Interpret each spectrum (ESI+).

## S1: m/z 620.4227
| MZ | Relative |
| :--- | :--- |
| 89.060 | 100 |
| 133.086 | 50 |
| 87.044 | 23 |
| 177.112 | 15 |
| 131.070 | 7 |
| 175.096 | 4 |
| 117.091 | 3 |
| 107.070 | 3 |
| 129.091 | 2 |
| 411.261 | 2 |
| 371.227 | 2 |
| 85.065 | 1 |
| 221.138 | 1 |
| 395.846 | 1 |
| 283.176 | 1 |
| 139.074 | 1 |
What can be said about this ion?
C28H62NO13+; most likely C28H58O13 as [M+NH4]+. No structure assigned. Likely class: Organooxygen compounds. It comes off at 3.6 min.

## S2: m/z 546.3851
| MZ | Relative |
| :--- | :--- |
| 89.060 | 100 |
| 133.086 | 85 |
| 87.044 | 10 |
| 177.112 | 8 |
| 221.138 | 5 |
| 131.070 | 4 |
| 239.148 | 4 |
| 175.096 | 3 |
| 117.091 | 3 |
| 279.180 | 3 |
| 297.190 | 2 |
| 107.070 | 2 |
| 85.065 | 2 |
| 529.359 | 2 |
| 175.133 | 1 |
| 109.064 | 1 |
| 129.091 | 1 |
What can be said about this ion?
C25H56NO11+; most likely C25H52O11 as [M+NH4]+. No structure assigned. Likely class: Organooxygen compounds. It comes off at 3.7 min.
Ranked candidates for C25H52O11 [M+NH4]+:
  CC(CO)OCC(C)OCC(C)OCC(C)OCC(C)OCCOCCOCCOCCOCCO (in silico), p=0.11
  CC(O)COC(C)COC(C)COC(C)COC(C)COCCOCCOCCOCCOCCO (in silico), p=0.05
  not listed, p=0.84

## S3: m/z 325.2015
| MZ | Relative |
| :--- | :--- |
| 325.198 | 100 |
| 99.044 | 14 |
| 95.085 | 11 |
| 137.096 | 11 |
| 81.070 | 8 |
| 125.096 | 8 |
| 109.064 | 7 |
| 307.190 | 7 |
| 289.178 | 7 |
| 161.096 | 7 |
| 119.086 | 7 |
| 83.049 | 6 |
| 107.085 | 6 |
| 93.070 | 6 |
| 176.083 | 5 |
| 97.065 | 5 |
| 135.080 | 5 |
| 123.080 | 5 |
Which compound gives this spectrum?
Unassigned. It comes off at 3.9 min.

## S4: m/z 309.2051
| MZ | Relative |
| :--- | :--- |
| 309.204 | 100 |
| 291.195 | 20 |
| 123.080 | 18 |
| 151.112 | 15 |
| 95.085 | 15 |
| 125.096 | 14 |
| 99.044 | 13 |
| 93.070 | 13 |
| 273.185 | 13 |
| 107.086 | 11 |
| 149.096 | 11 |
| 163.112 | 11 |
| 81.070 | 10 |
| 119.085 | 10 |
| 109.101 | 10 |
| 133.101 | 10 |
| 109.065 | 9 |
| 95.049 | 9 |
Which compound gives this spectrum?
Unassigned. It comes off at 4.2 min.

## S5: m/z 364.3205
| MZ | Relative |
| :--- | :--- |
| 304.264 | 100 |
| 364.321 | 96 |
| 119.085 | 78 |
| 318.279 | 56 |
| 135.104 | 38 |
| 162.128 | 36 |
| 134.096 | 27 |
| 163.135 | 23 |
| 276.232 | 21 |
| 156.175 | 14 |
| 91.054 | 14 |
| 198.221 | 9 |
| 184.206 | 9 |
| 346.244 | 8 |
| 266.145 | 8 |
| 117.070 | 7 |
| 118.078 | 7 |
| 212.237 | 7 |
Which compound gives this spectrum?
Main product ions: 318.279 C21H36NO+, 304.264 C20H34NO+, 276.232 C18H30NO+, 162.128 C11H16N+, 134.096 C9H12N+, 119.085 C9H11+. The ion is C23H42NO2+. It comes off at 5.0 min.

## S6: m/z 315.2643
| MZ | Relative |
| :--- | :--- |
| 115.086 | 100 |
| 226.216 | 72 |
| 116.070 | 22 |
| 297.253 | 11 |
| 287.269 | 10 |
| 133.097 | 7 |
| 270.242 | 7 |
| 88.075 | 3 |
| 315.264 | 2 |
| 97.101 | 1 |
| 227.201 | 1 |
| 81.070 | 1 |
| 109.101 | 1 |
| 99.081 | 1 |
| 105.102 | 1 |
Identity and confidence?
C17H35N2O3+; most likely C17H34N2O3 as [M+H]+. No structure assigned. It comes off at 5.1 min.

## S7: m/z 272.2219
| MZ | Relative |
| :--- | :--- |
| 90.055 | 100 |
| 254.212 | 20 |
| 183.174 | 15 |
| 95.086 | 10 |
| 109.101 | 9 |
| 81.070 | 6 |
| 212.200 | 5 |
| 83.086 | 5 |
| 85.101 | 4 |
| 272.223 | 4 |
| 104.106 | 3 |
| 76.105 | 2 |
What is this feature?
[M+H]+ of C15H29NO3; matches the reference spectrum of CCCCCCCCCCCC(=O)NC(C)C(=O)O. The spectrum does not separate it from N-Dodecanoyl-N-methylglycine. It comes off at 5.4 min.

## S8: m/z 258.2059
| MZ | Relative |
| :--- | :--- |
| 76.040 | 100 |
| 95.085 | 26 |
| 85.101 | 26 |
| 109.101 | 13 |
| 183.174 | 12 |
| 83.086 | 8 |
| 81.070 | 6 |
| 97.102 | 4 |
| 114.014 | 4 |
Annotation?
Main product ions: 183.174 C12H23O+, 109.101 C8H13+, 95.085 C7H11+, 85.101 C6H13+, 83.086 C6H11+, 76.040 C2H6NO2+. Formula C14H27NO3, ion [M+H]+. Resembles N-Lauroylglycine (CCCCCCCCCCCC(=O)NCC(=O)O) but not peak for peak; possibly an isomer. Branching and double-bond position are not determined by this spectrum. It comes off at 5.4 min.

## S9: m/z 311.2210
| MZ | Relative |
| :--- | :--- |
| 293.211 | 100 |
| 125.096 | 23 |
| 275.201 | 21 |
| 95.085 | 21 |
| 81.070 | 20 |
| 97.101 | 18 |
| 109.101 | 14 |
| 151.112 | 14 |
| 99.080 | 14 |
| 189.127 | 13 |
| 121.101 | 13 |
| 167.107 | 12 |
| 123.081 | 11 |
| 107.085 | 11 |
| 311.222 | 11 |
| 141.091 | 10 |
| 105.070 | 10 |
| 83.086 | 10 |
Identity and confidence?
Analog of FA 18:2;O; mass difference +13.9793, +O -H2. So [M+H]+ of C18H30O4. Treat the relationship as a lead only. It comes off at 5.5 min.

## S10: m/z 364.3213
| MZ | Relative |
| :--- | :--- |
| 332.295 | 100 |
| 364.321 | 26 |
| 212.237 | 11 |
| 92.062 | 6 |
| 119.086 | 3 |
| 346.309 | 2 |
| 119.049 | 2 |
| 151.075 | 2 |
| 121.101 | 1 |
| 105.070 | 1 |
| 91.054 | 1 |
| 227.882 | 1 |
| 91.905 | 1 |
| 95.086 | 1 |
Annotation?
Best ion formula, uncertain: C23H42NO2+. It comes off at 5.5 min.

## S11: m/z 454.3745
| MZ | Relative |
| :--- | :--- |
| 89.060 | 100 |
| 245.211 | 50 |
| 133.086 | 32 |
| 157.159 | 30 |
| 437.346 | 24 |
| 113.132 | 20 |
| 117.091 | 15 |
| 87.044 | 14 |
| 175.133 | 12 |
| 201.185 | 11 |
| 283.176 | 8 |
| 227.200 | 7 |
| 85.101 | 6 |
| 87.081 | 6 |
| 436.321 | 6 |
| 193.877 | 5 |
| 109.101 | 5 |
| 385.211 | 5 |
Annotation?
C23H52NO7+; most likely C23H48O7 as [M+NH4]+. No structure assigned. It comes off at 6.0 min.

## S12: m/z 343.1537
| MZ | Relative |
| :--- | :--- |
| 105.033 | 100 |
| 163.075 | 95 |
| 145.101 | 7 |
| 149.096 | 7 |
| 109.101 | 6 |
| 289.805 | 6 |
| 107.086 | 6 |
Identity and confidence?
The ion is C20H23O5+. It comes off at 6.1 min.

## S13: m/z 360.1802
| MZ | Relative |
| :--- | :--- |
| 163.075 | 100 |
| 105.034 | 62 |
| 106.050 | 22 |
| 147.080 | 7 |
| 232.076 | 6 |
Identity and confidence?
The ion is C20H26NO5+. It comes off at 6.1 min.

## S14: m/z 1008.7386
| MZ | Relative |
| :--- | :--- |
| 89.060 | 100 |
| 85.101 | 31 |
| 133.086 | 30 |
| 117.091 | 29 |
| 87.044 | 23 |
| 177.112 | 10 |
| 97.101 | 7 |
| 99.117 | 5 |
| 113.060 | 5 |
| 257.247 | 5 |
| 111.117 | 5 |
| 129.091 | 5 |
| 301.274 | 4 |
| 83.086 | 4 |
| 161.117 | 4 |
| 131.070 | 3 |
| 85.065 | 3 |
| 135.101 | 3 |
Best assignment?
C50H106NO18+; most likely C50H102O18 as [M+NH4]+. No structure assigned. It comes off at 7.2 min.
Ranked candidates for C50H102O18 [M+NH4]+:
  CCCCCCCCCCCCCCCCOCCOCCOCCOCCOCCOCCOCCOCCOCCOCCOCCOCCOCCOCCOCCOCCOCCO, p=0.53
  not listed, p=0.47

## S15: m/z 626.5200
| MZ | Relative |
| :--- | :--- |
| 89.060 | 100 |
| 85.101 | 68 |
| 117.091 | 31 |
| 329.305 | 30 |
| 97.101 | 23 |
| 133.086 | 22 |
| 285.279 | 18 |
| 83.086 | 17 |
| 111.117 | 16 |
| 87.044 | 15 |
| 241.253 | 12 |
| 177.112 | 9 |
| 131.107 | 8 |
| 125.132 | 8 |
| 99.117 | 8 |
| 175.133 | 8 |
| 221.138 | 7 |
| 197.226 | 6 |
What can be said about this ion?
Assigned ions: 329.305 C20H41O3+, 285.279 C18H37O2+, 117.091 C6H13O2+, 97.101 C7H13+, 85.101 C6H13+, 83.086 C6H11+. C33H72NO9+; most likely C33H68O9 as [M+NH4]+. No structure assigned. It comes off at 7.9 min.

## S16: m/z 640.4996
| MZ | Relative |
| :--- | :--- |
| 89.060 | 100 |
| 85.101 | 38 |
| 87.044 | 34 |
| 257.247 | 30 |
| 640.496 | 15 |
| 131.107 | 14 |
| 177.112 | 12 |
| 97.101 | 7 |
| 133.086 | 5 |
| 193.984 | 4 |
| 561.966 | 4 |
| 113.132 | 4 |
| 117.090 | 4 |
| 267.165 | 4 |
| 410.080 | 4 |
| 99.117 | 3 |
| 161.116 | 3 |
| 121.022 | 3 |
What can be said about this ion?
Fragment formulas: 89.060 C4H9O2+, 87.044 C4H7O2+, 85.101 C6H13+. C33H70NO10+; most likely C33H66O10 as [M+NH4]+. No structure assigned. It comes off at 8.0 min.
Ranked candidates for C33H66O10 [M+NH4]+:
  C=CCOCCOCCOCCOCCOCCOCCOCCOCCOCCOCCCCCCCCCCCC, p=0.53
  CCCCCCCCCCCCOCCOCCOCCOCCOCCOCCOCCOCCC(=O)OC(C)(C)C, p=0.04
  CCCCCCCCCCCCOCCOCCOCCOCCOCCOCCOCCOCCOC1CCCCO1, p=0.04
  not listed, p=0.39

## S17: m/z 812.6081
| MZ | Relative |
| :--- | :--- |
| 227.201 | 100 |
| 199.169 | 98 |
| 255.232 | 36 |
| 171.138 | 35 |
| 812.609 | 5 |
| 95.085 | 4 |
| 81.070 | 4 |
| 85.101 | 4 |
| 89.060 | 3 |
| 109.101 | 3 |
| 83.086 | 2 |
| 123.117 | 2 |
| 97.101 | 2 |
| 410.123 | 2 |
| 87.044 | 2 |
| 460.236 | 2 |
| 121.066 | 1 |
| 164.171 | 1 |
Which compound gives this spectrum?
Fragments: 255.232 C16H31O2+, 227.201 C14H27O2+, 199.169 C12H23O2+. C42H86NO13+; most likely C42H82O13 as [M+NH4]+. No structure assigned. It comes off at 8.4 min.
Ranked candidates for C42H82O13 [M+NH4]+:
  CCCCCCCCCCCC(=O)OCCOCCOCCOCCOCCOCCOCCOCCOCCOCCOC(=O)CCCCCCCCC, p=0.32
  CCCCCCCCCCCCCC(=O)OCCOCCOCCOCCOCCOCCOCCOCCOCCOCCOC(=O)CCCCCCC (in silico), p=0.09
  not listed, p=0.59

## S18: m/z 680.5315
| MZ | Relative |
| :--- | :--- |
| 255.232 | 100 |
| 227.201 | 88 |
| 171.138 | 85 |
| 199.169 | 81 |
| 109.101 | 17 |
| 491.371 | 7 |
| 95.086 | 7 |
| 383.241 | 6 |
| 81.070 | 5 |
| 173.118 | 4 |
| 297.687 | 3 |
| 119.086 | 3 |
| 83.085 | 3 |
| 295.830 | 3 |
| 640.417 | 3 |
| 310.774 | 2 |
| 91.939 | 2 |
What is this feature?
C36H74NO10+; most likely C36H70O10 as [M+NH4]+. No structure assigned. It comes off at 8.5 min.
Ranked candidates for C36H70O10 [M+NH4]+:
  CCCCCCCCCCCCCC(=O)OCCOCCOCCOCCOCCOCCOCCOC(=O)CCCCCCC (in silico), p=0.20
  not listed, p=0.80

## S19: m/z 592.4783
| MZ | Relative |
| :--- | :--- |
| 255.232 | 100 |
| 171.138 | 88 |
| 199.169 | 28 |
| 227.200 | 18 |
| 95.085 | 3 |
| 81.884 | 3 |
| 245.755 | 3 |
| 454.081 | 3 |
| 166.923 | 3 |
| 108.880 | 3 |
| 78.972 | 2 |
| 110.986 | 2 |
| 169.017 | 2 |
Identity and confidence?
C32H66NO8+; most likely C32H62O8 as [M+NH4]+. No structure assigned. Likely class: Glycerolipids. It comes off at 8.6 min.
Ranked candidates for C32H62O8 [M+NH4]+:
  CCCCCCCCCCCCCC(=O)OCCOCCOCCOCCOCCOC(=O)CCCCCCC (in silico), p=0.20
  CCCCCCCCCCCC(=O)OCCOCCOCCOCCOCCOC(=O)CCCCCCCCC, p=0.04
  not listed, p=0.76

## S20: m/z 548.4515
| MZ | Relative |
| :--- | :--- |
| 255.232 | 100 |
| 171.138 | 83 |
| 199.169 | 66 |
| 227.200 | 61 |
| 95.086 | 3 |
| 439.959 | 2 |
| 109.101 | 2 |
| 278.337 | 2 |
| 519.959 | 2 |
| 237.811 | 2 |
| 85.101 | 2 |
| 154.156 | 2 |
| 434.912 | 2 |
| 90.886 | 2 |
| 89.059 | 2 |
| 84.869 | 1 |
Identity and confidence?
Assigned ions: 255.232 C16H31O2+, 199.169 C12H23O2+, 171.138 C10H19O2+. C30H62NO7+; most likely C30H58O7 as [M+NH4]+. No structure assigned. It comes off at 8.6 min.
Ranked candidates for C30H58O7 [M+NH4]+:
  CCCCCCCCCCCCCC(=O)OCCOCCOCCOCCOC(=O)CCCCCCC (in silico), p=0.20
  not listed, p=0.80

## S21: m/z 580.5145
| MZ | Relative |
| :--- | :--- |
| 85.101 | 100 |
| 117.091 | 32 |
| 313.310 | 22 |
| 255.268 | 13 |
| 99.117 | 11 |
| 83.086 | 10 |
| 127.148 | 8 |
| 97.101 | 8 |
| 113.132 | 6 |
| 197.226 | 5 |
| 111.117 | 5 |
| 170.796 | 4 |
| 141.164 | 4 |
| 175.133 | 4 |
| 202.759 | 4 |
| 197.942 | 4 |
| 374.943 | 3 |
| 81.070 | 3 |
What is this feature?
Assigned ions: 313.310 C20H41O2+, 255.268 C17H35O+, 117.091 C6H13O2+, 85.101 C6H13+. C32H70NO7+; most likely C32H66O7 as [M+NH4]+. No structure assigned. It comes off at 8.8 min.
Ranked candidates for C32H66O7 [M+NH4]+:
  CCCCCCCCCCCCCCOCC(C)OCC(C)OCC(C)OCC(C)OCC(C)OCC(C)O (in silico), p=0.19
  not listed, p=0.81

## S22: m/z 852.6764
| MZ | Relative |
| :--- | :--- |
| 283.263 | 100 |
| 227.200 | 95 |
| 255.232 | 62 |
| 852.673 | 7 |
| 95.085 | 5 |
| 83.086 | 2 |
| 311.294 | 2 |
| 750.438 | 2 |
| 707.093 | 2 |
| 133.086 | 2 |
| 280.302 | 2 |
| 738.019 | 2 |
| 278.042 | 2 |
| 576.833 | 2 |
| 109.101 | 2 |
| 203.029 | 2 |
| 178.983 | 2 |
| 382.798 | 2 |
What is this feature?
Main product ions: 283.263 C18H35O2+, 255.232 C16H31O2+, 227.200 C14H27O2+. C46H94NO12+; most likely C46H90O12 as [M+NH4]+. No structure assigned. Likely class: Glycerolipids. It comes off at 9.5 min.
Ranked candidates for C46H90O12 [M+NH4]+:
  CCCCCCCCCCCCCCCC(=O)OCCOCCOCCOCCOCCOCCOCCOCCOCCOC(=O)CCCCCCCCCCC, p=0.48
  CCCCCCCCCCCCCC(=O)OCCOCCOCCOCCOCCOCCOCCOCCOCCOC(=O)CCCCCCCCCCCCC (in silico), p=0.06
  not listed, p=0.46

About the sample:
Source given for the study: Homo sapiens
Mass spectrometer: Q Exactive
Extract: ethanol
Setting: house
Material: surface swab
Title: Homechem LCMS data
Repository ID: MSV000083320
